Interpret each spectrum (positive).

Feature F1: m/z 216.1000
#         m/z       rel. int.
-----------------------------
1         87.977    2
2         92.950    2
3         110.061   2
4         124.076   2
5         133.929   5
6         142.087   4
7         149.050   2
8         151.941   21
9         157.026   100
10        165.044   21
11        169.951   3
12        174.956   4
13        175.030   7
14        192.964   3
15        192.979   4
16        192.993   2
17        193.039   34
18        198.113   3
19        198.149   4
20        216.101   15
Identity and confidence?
Composition C11H15NNaO2+; not identified further. This ion alone may not settle the call. Eluted at 0.7 min.
Peaks: 216.101 = C11H15NNaO2+ precursor; 157.026 = C8H6NaO2+ (C3H9N lost)

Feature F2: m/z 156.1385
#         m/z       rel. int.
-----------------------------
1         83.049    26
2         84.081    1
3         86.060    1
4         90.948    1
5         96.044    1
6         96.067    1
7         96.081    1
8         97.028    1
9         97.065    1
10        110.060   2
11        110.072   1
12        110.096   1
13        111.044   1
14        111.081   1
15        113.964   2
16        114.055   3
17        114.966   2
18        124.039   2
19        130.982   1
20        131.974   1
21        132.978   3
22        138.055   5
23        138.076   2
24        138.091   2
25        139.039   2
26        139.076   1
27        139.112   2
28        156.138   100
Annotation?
Composition C9H18NO+; not identified further. Eluted at 1.0 min.
Peaks: 156.138 = C9H18NO+ precursor; 139.112 = C9H15O+ (NH3 lost); 83.049 = C5H7O+ (C4H11N lost)

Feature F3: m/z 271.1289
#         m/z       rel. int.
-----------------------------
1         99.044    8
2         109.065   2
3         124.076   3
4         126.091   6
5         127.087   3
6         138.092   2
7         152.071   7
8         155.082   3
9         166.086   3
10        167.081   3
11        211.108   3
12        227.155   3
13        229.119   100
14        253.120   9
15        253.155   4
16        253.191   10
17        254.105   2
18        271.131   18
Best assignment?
Composition C12H19N2O5+; not identified further. Eluted at 1.9 min.
Peaks: 271.131 = C12H19N2O5+ precursor; 229.119 = C10H17N2O4+ (C2H2O lost); 152.071 = C8H10NO2+; 126.091 = C7H12NO+; 99.044 = C5H7O2+

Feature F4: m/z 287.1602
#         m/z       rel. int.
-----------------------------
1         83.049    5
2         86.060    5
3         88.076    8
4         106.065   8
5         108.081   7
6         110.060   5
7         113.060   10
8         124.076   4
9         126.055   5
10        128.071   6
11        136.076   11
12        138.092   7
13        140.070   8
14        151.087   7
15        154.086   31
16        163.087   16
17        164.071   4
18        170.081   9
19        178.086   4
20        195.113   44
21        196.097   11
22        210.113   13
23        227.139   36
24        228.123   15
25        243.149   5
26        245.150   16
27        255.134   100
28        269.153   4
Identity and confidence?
Composition C13H23N2O5+; not identified further. Eluted at 2.1 min.
Peaks: 255.134 = C12H19N2O4+ (CH4O lost); 245.150 = C11H21N2O4+ (C2H2O lost); 228.123 = C11H18NO4+ (C2H5NO lost); 227.139 = C11H19N2O3+ (C2H4O2 lost); 210.113 = C11H16NO3+ (C2H7NO2 lost); 196.097 = C10H14NO3+ (C3H9NO2 lost); 195.113 = C10H15N2O2+ (C3H8O3 lost); 178.086 = C10H12NO2+; 170.081 = C8H12NO3+; 154.086 = C8H12NO2+; 151.087 = C8H11N2O+; 140.070 = C7H10NO2+; 138.092 = C8H12NO+; 136.076 = C8H10NO+; 128.071 = C6H10NO2+; 126.055 = C6H8NO2+; 124.076 = C7H10NO+; 113.060 = C6H9O2+; 110.060 = C6H8NO+; 108.081 = C7H10N+; 106.065 = C7H8N+; 88.076 = C4H10NO+; 86.060 = C4H8NO+; 83.049 = C5H7O+

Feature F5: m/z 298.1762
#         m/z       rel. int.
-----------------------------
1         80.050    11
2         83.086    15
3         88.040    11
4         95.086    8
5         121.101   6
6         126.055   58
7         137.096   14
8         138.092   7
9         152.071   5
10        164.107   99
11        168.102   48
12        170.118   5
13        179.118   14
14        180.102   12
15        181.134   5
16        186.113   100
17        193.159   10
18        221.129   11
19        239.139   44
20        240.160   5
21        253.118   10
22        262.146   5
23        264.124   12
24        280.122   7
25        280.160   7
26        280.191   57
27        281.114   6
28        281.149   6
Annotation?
Ion formula probably C14H24N3O4+. Eluted at 2.2 min.
Peaks: 281.149 = C14H21N2O4+ (NH3 lost); 253.118 = C12H17N2O4+ (C2H7N lost); 240.160 = C13H22NO3+ (CH2N2O lost); 239.139 = C12H19N2O3+ (C2H5NO lost); 221.129 = C12H17N2O2+ (C2H7NO2 lost); 193.159 = C13H21O+; 186.113 = C9H16NO3+; 181.134 = C10H17N2O+; 180.102 = C10H14NO2+; 179.118 = C10H15N2O+; 170.118 = C9H16NO2+; 168.102 = C9H14NO2+; 164.107 = C10H14NO+; 152.071 = C8H10NO2+; 138.092 = C8H12NO+; 137.096 = C9H13O+; 126.055 = C6H8NO2+; 121.101 = C9H13+; 95.086 = C7H11+; 88.040 = C3H6NO2+; 83.086 = C6H11+; 80.050 = C5H6N+

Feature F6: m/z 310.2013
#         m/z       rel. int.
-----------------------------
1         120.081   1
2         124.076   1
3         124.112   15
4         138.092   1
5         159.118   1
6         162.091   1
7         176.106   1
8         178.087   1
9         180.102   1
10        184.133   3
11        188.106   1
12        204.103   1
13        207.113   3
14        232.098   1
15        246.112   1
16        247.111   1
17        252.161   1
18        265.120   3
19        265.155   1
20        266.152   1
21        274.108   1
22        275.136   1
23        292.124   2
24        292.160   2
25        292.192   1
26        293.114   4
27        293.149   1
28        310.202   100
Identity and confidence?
Composition C17H28NO4+; not identified further. Eluted at 2.3 min.
Peaks: 310.202 = C17H28NO4+ precursor; 184.133 = C10H18NO2+; 176.106 = C11H14NO+; 162.091 = C10H12NO+; 138.092 = C8H12NO+; 124.112 = C8H14N+; 124.076 = C7H10NO+; 120.081 = C8H10N+

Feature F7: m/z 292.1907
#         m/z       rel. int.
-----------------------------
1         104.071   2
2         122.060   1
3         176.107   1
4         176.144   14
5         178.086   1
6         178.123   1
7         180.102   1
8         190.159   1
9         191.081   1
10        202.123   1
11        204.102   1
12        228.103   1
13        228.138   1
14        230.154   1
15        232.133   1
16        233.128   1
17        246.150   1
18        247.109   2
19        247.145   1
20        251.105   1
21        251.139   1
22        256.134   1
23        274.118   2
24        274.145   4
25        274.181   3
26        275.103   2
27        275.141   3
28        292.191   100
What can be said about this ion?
Composition C17H26NO3+; not identified further. Eluted at 2.4 min.
Peaks: 292.191 = C17H26NO3+ precursor; 274.181 = C17H24NO2+ (H2O lost); 246.150 = C15H20NO2+ (C2H6O lost); 232.133 = C14H18NO2+ (C3H8O lost); 230.154 = C15H20NO+ (C2H6O2 lost); 228.138 = C15H18NO+ (C2H8O2 lost); 204.102 = C12H14NO2+ (C5H12O lost); 202.123 = C13H16NO+ (C4H10O2 lost); 190.159 = C13H20N+; 180.102 = C10H14NO2+; 178.123 = C11H16NO+; 178.086 = C10H12NO2+; 176.144 = C12H18N+; 176.107 = C11H14NO+; 122.060 = C7H8NO+; 104.071 = C4H10NO2+

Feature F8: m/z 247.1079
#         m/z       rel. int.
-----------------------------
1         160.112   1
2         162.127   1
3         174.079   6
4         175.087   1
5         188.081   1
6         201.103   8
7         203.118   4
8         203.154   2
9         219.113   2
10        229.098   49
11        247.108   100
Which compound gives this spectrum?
Composition C13H15N2O3+; not identified further. Eluted at 2.5 min.
Peaks: 247.108 = C13H15N2O3+ precursor; 229.098 = C13H13N2O2+ (H2O lost); 203.118 = C12H15N2O+ (CO2 lost); 201.103 = C12H13N2O+ (CH2O2 lost); 174.079 = C10H10N2O+•

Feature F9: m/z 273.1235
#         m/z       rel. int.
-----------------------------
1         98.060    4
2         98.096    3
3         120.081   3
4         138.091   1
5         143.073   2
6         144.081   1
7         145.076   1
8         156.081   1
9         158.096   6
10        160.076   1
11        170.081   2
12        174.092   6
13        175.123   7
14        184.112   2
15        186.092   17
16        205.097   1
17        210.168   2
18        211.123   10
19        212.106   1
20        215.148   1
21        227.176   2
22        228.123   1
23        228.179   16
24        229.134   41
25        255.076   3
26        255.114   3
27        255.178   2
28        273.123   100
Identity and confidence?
Composition C15H17N2O3+; not identified further. Eluted at 2.5 min.
Peaks: 273.123 = C15H17N2O3+ precursor; 255.114 = C15H15N2O2+ (H2O lost); 229.134 = C14H17N2O+ (CO2 lost); 211.123 = C14H15N2+ (CH2O3 lost); 186.092 = C12H12NO+ (C3H5NO2 lost); 184.112 = C13H14N+ (C2H3NO3 lost); 175.123 = C11H15N2+ (C4H2O3 lost); 174.092 = C11H12NO+ (C4H5NO2 lost); 170.081 = C8H12NO3+; 158.096 = C11H12N+; 120.081 = C8H10N+; 98.096 = C6H12N+; 98.060 = C5H8NO+

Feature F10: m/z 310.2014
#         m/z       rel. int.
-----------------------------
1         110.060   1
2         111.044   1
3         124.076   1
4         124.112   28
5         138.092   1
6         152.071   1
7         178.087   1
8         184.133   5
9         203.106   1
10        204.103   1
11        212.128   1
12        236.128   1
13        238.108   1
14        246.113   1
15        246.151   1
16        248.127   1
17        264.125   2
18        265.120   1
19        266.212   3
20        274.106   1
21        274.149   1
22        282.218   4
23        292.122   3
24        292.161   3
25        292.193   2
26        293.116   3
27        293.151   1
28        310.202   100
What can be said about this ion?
Composition C17H28NO4+; not identified further. Eluted at 2.9 min.
Peaks: 310.202 = C17H28NO4+ precursor; 266.212 = C16H28NO2+ (CO2 lost); 238.108 = C12H16NO4+ (C5H12 lost); 184.133 = C10H18NO2+; 178.087 = C10H12NO2+; 124.112 = C8H14N+; 111.044 = C6H7O2+

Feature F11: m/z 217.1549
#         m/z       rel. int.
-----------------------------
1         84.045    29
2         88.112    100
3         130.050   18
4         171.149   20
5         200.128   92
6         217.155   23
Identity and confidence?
Ion C10H21N2O3+, likely [M+H]+ of C10H20N2O3; structure open. Class: Carboxylic acids and derivatives. Eluted at 3.1 min.
Chance of each structure for C10H20N2O3 [M+H]+: 2-amino-5-oxo-5-(pentylamino)pentanoic acid, CCCCCNC(=O)CCC(N)C(=O)O 0.17; CC(C)CCNC(=O)CCC(N)C(=O)O (in silico) 0.08; 2-amino-5-(2-methylbutylamino)-5-oxopentanoic acid, CCC(C)CNC(=O)CCC(N)C(=O)O (in silico) 0.05; none of these 0.70
Peaks: 217.155 = C10H21N2O3+ precursor; 200.128 = C10H18NO3+ (NH3 lost); 171.149 = C9H19N2O+ (CH2O2 lost); 130.050 = C5H8NO3+ (C5H13N lost); 88.112 = C5H14N+; 84.045 = C4H6NO+

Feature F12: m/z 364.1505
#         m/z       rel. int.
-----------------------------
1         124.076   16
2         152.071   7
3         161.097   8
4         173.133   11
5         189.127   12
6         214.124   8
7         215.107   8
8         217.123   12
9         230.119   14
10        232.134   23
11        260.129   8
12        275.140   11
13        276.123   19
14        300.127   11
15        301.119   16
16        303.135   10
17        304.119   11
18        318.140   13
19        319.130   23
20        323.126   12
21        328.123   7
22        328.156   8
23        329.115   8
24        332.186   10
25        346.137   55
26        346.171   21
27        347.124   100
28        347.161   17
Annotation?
Composition C17H22N3O6+; not identified further. Eluted at 3.5 min.
Peaks: 347.124 = C17H19N2O6+ (NH3 lost); 319.130 = C16H19N2O5+ (CH3NO lost); 304.119 = C16H18NO5+ (CH4N2O lost); 303.135 = C16H19N2O4+ (CH3NO2 lost); 301.119 = C16H17N2O4+ (CH5NO2 lost); 276.123 = C15H18NO4+ (C2H4N2O2 lost); 260.129 = C15H18NO3+; 232.134 = C14H18NO2+; 230.119 = C14H16NO2+; 217.123 = C14H17O2+; 215.107 = C14H15O2+; 214.124 = C14H16NO+; 189.127 = C13H17O+; 173.133 = C13H17+; 161.097 = C11H13O+; 152.071 = C8H10NO2+; 124.076 = C7H10NO+

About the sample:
Source given for the study: environmental samples
MS platform: Q Exactive
Method: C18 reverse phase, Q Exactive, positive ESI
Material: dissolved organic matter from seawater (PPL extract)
Extract: solid phase extraction (PPL), methanol
Dataset: Lab ETNP 2017 and 2018
